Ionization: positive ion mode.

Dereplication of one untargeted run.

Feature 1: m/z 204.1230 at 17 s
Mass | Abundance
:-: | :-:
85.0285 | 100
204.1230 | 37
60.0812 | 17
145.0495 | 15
Ion formula C9H18NO4+; adduct and structure open. Likely class: Carboxylic acids and derivatives.
Fragment ions: 204.1230 C9H18NO4+ precursor; 145.0495 C6H9O4+; 85.0285 C4H5O2+; 60.0812 C3H10N+

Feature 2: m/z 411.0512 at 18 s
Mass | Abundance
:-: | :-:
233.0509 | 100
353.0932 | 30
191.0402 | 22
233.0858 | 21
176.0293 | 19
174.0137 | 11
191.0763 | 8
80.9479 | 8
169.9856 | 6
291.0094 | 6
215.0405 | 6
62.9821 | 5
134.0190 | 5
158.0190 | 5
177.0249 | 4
No confident match or formula.

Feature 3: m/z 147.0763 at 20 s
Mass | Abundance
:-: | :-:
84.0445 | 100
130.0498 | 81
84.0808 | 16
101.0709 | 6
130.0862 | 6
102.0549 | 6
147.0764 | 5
Level 2: Glutamine | C5H10N2O3 | [M+H]+ | NC(=O)CCC(N)C(=O)O Isomers are not excluded.
Fragment ions: 147.0764 C5H11N2O3+ precursor; 130.0498 C5H8NO3+; 102.0549 C4H8NO2+; 101.0709 C4H9N2O+; 84.0445 C4H6NO+
